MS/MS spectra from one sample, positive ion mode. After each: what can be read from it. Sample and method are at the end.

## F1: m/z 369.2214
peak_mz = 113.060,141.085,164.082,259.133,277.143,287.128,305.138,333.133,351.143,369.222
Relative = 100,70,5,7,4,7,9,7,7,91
No annotation. RT = 5.3 min

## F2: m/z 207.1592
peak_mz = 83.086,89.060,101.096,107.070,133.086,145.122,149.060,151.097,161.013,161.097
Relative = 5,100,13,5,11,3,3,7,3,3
[M+H]+ of C10H22O4: Triethylene glycol monobutyl ether, CCCCOCCOCCOCCO. RT = 5.3 min.
Structure candidates for C10H22O4 [M+H]+, most likely first: Triethylene glycol monobutyl ether, CCCCOCCOCCOCCO, p=96%; not listed, p=4%
Assigned peaks: m/z 83.086 C6H11+; m/z 89.060 C4H9O2+ (piece *CCOCCO); m/z 101.096 C6H13O+ (piece *CCOCCCC); m/z 107.070 C4H11O3+ (piece *OCCOCCO); m/z 133.086 C6H13O3+ (piece *CCOCCOCCO); m/z 151.097 C6H15O4+ (piece *OCCOCCOCCO)

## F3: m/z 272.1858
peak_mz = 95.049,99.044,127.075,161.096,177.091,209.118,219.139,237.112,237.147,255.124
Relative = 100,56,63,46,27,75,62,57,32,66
Ion formula C14H26NO4+; adduct and structure open. RT = 5.4 min.
Assigned peaks: m/z 95.049 C6H7O+; m/z 99.044 C5H7O2+; m/z 127.075 C7H11O2+; m/z 161.096 C11H13O+; m/z 177.091 C11H13O2+; m/z 209.118 C12H17O3+; m/z 219.139 C14H19O2+

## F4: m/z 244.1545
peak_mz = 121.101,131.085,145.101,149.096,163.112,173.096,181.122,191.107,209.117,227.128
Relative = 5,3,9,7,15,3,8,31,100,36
Ion formula C12H22NO4+; adduct and structure open. RT = 5.4 min.
Assigned peaks: m/z 121.101 C9H13+; m/z 145.101 C11H13+; m/z 149.096 C10H13O+; m/z 163.112 C11H15O+; m/z 181.122 C11H17O2+; m/z 191.107 C12H15O2+; m/z 209.117 C12H17O3+; m/z 227.128 C12H19O4+

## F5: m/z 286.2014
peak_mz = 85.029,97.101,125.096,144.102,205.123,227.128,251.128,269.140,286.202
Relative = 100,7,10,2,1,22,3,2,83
Ion formula C15H28NO4+; adduct and structure open. RT = 5.4 min.
Assigned peaks: m/z 85.029 C4H5O2+; m/z 97.101 C7H13+; m/z 125.096 C8H13O+; m/z 227.128 C12H19O4+; m/z 286.202 C15H28NO4+ precursor

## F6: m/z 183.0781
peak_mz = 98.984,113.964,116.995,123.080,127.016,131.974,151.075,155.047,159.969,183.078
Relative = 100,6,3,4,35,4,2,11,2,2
[M+H]+ of C6H15O4P: Triethyl phosphate, CCOP(=O)(OCC)OCC. RT = 5.4 min.
Structure candidates for C6H15O4P [M+H]+, most likely first: Triethyl phosphate, CCOP(=O)(OCC)OCC, p=98%; not listed, p=2%
Assigned peaks: m/z 98.984 H4O4P+; m/z 127.016 C2H8O4P+; m/z 155.047 C4H12O4P+; m/z 183.078 C6H16O4P+ precursor

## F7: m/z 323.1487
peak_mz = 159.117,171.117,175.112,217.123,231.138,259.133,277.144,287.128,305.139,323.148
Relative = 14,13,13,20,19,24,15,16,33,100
C17H23O6+; most likely C17H22O6 as [M+H]+. No structure assigned. RT = 5.5 min.
Assigned peaks: m/z 159.117 C12H15+; m/z 171.117 C13H15+; m/z 175.112 C12H15O+; m/z 217.123 C14H17O2+; m/z 231.138 C15H19O2+; m/z 259.133 C16H19O3+; m/z 277.144 C16H21O4+; m/z 287.128 C17H19O4+; m/z 305.139 C17H21O5+; m/z 323.148 C17H23O6+ precursor

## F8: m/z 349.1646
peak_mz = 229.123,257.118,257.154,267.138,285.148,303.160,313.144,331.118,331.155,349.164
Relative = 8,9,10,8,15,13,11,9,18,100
C19H25O6+; most likely C19H24O6 as [M+H]+. No structure assigned. RT = 5.6 min.
Assigned peaks: m/z 229.123 C15H17O2+; m/z 257.118 C16H17O3+; m/z 257.154 C17H21O2+; m/z 267.138 C18H19O2+; m/z 285.148 C18H21O3+; m/z 303.160 C18H23O4+; m/z 313.144 C19H21O4+; m/z 331.155 C19H23O5+; m/z 349.164 C19H25O6+ precursor

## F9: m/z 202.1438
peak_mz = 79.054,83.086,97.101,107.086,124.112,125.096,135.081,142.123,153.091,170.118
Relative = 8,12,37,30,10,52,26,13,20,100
Ion formula C10H20NO3+; adduct and structure open. Class: Fatty Acyls. RT = 5.6 min.
Assigned peaks: m/z 79.054 C6H7+; m/z 83.086 C6H11+; m/z 97.101 C7H13+; m/z 107.086 C8H11+; m/z 124.112 C8H14N+; m/z 125.096 C8H13O+; m/z 135.081 C9H11O+; m/z 142.123 C8H16NO+; m/z 153.091 C9H13O2+; m/z 170.118 C9H16NO2+

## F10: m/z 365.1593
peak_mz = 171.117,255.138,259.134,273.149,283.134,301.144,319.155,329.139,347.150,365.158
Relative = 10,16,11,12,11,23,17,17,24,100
C19H25O7+; most likely C19H24O7 as [M+H]+. No structure assigned. RT = 5.6 min.
Assigned peaks: m/z 171.117 C13H15+; m/z 255.138 C17H19O2+; m/z 259.134 C16H19O3+; m/z 273.149 C17H21O3+; m/z 283.134 C18H19O3+; m/z 301.144 C18H21O4+; m/z 319.155 C18H23O5+; m/z 329.139 C19H21O5+; m/z 347.150 C19H23O6+; m/z 365.158 C19H25O7+ precursor

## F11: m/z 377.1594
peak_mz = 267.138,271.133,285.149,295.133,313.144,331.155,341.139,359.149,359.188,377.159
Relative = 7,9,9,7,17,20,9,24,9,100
Ion formula C20H25O7+; adduct and structure open. RT = 5.6 min.
Assigned peaks: m/z 267.138 C18H19O2+; m/z 271.133 C17H19O3+; m/z 285.149 C18H21O3+; m/z 295.133 C19H19O3+; m/z 313.144 C19H21O4+; m/z 331.155 C19H23O5+; m/z 341.139 C20H21O5+; m/z 359.149 C20H23O6+; m/z 377.159 C20H25O7+ precursor

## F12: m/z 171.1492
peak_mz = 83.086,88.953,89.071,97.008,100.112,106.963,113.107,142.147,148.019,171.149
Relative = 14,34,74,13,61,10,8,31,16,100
C9H19N2O+; most likely C9H18N2O as [M+H]+. No structure assigned. RT = 5.7 min.
Structure candidates for C9H18N2O [M+H]+, most likely first: 2-amino-N-cyclohexylpropanamide, CC(N)C(=O)NC1CCCCC1, p=16%; 1-Cyclohexyl-3-ethylurea, CCNC(=O)NC1CCCCC1, p=4%; not listed, p=80%
Assigned peaks: m/z 83.086 C6H11+; m/z 89.071 C3H9N2O+; m/z 100.112 C6H14N+; m/z 113.107 C6H13N2+; m/z 171.149 C9H19N2O+ precursor

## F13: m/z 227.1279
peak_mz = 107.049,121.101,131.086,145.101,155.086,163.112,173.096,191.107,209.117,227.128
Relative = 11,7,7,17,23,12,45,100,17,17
Ion formula C12H19O4+; adduct and structure open. RT = 5.7 min.
Assigned peaks: m/z 107.049 C7H7O+; m/z 121.101 C9H13+; m/z 131.086 C10H11+; m/z 145.101 C11H13+; m/z 155.086 C12H11+; m/z 163.112 C11H15O+; m/z 173.096 C12H13O+; m/z 191.107 C12H15O2+; m/z 209.117 C12H17O3+; m/z 227.128 C12H19O4+ precursor

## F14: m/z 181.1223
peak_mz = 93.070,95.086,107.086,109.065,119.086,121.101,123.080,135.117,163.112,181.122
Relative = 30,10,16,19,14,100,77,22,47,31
Ion formula C11H17O2+; adduct and structure open. RT = 5.7 min.
Assigned peaks: m/z 93.070 C7H9+; m/z 95.086 C7H11+; m/z 107.086 C8H11+; m/z 109.065 C7H9O+; m/z 119.086 C9H11+; m/z 121.101 C9H13+; m/z 123.080 C8H11O+; m/z 135.117 C10H15+; m/z 163.112 C11H15O+; m/z 181.122 C11H17O2+ precursor

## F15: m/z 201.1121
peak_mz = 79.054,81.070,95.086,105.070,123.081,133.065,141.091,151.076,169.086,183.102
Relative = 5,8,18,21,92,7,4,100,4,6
Ion formula C10H17O4+; adduct and structure open. RT = 5.8 min.
Assigned peaks: m/z 79.054 C6H7+; m/z 81.070 C6H9+; m/z 95.086 C7H11+; m/z 105.070 C8H9+; m/z 123.081 C8H11O+; m/z 133.065 C9H9O+; m/z 141.091 C8H13O2+; m/z 151.076 C9H11O2+; m/z 169.086 C9H13O3+; m/z 183.102 C10H15O3+

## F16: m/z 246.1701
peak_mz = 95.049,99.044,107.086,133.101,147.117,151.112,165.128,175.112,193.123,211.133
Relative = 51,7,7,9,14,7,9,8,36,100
C12H24NO4+; most likely C12H20O4 as [M+NH4]+. No structure assigned. RT = 5.8 min.
Assigned peaks: m/z 95.049 C6H7O+; m/z 99.044 C5H7O2+; m/z 107.086 C8H11+; m/z 133.101 C10H13+; m/z 147.117 C11H15+; m/z 151.112 C10H15O+; m/z 165.128 C11H17O+; m/z 175.112 C12H15O+; m/z 193.123 C12H17O2+; m/z 211.133 C12H19O3+

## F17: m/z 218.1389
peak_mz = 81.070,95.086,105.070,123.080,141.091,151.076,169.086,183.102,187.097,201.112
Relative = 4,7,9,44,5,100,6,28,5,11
Ion formula C10H20NO4+; adduct and structure open. RT = 5.8 min.
Assigned peaks: m/z 95.086 C7H11+; m/z 105.070 C8H9+; m/z 123.080 C8H11O+; m/z 141.091 C8H13O2+; m/z 151.076 C9H11O2+; m/z 169.086 C9H13O3+; m/z 183.102 C10H15O3+; m/z 187.097 C9H15O4+; m/z 201.112 C10H17O4+

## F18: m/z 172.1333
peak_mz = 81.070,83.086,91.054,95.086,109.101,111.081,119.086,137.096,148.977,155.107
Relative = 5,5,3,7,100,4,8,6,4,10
C9H18NO2+; most likely C9H14O2 as [M+NH4]+. No structure assigned. RT = 5.8 min.
Assigned peaks: m/z 81.070 C6H9+; m/z 83.086 C6H11+; m/z 95.086 C7H11+; m/z 109.101 C8H13+; m/z 119.086 C9H11+; m/z 137.096 C9H13O+; m/z 155.107 C9H15O2+

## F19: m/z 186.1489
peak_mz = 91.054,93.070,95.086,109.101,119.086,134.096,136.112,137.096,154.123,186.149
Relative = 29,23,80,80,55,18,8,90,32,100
Ion formula C10H20NO2+; adduct and structure open. RT = 5.8 min.
Assigned peaks: m/z 91.054 C7H7+; m/z 93.070 C7H9+; m/z 95.086 C7H11+; m/z 109.101 C8H13+; m/z 119.086 C9H11+; m/z 134.096 C9H12N+; m/z 136.112 C9H14N+; m/z 137.096 C9H13O+; m/z 154.123 C9H16NO+; m/z 186.149 C10H20NO2+ precursor

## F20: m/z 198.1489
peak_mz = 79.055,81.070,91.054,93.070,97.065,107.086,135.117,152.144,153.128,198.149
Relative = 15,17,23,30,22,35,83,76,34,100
Ion formula C11H20NO2+; adduct and structure open. RT = 5.8 min.
Assigned peaks: m/z 79.055 C6H7+; m/z 81.070 C6H9+; m/z 91.054 C7H7+; m/z 93.070 C7H9+; m/z 97.065 C6H9O+; m/z 107.086 C8H11+; m/z 135.117 C10H15+; m/z 152.144 C10H18N+; m/z 153.128 C10H17O+; m/z 198.149 C11H20NO2+ precursor

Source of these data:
Source given for the study: environmental samples
Instrument: Q Exactive
Material: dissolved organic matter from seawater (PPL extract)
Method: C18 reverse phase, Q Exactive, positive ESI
Extract: solid phase extraction (PPL), methanol
Project: Lab ETNP 2017 and 2018
Accession: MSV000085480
